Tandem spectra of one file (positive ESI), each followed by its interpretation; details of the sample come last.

{"title": "S1", "pepmass": 568.5675, "charge_state": "1+", "ms2": {"88.1122": [133, "C5H14N+"], "102.1279": [79, "C6H16N+"], "284.2947": [254, "C18H38NO+"], "376.9363": 70, "541.3172": 66, "550.5554": [1000, "C36H72NO2+"]}}
ID: Ion C36H74NO3+, likely [M+H]+ of C36H73NO3; structure open. Likely class: Sphingolipids. (p = 0.96). Retention 10.2 min. Collision energy 22.5.

{"title": "S2", "pepmass": 636.5576, "charge_state": "1+", "ms2": {"88.1124": 34, "102.1280": [68, "C6H16N+"], "109.1014": 37, "121.1009": 38, "141.1279": 31, "236.2360": [45, "C16H30N+"], "271.2417": [63, "C20H31+"], "289.2528": [113, "C20H33O+"], "313.2735": [1000, "C19H37O3+"], "363.2899": [131, "C23H39O3+"], "433.2033": 30, "601.5195": [277, "C39H69O4+"], "623.6729": 33}}
ID: DG 16:0_20:3, C39H70O5, [M+NH4]+; diacylglycerol by its class-specific fragments. Retention 10.2 min. Collision energy 22.5.

{"title": "S3", "pepmass": 786.6026, "charge_state": "1+", "ms2": {"184.0733": [1000, "C5H15NO4P+"], "645.5803": [310, "C42H77O4+"], "786.6006": [39, "precursor"]}}
ID: Composition C44H85NO8P+; not identified further. Likely class: Glycerophospholipids. (p = 1.00). Retention 10.3 min. Collision energy 22.5.

{"title": "S4", "pepmass": 813.6859, "charge_state": "1+", "ms2": {"184.0734": [1000, "C5H15NO4P+"]}}
ID: Lipid SM 42:2;O2 (C47H93N2O6P, [M+H]+); chains and positions are not fixed. (p = 0.95). Retention 10.3 min. Collision energy 22.5.

{"title": "S5", "pepmass": 662.5732, "charge_state": "1+", "ms2": {"71.0854": 39, "72.0555": 38, "81.0698": [48, "C6H9+"], "88.1122": [55, "C5H14N+"], "205.1947": [64, "C15H25+"], "224.0286": 47, "271.2419": [76, "C20H31+"], "289.2529": [92, "C20H33O+"], "303.1727": 44, "339.2889": [1000, "C21H39O3+"], "363.2884": [92, "C23H39O3+"], "378.6692": 52, "591.4740": 45, "627.5374": [366, "C41H71O4+"]}}
ID: Lipid: DG 18:1_20:3 (C41H72O5, [M+NH4]+). Retention 10.3 min. Collision energy 22.5.

{"title": "S6", "pepmass": 760.5869, "charge_state": "1+", "ms2": {"184.0732": [1000, "C5H15NO4P+"], "619.5660": [250, "C40H75O4+"], "760.5821": [48, "precursor"]}}
ID: Composition C42H83NO8P+; not identified further. Likely class: Glycerophospholipids. (p = 1.00). Retention 10.3 min. Collision energy 22.5.

{"title": "S7", "pepmass": 816.6483, "charge_state": "1+", "ms2": {"184.0733": [1000, "C5H15NO4P+"], "185.0769": 119, "186.0778": 51, "816.6439": [38, "precursor"]}}
ID: Ion C46H91NO8P+, likely [M+H]+ of C46H90NO8P; structure open. Likely class: Glycerophospholipids. (p = 1.00). Retention 10.3 min. Collision energy 22.5.

{"title": "S8", "pepmass": 798.6027, "charge_state": "1+", "ms2": {"88.1119": [43, "C5H14N+"], "184.0733": [304, "C5H15NO4P+"], "657.5813": [1000, "C43H77O4+"]}}
ID: Composition C45H85NO8P+; not identified further. Likely class: Glycerophospholipids. (p = 0.99). Retention 10.3 min. Collision energy 22.5.

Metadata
Organism: Homo sapiens
Instrument: Thermo Q Exactive Orbitrap
Time: 24 h
Strain: HepG2
Treatment: untreated control
Material: HepG2 cells
Method: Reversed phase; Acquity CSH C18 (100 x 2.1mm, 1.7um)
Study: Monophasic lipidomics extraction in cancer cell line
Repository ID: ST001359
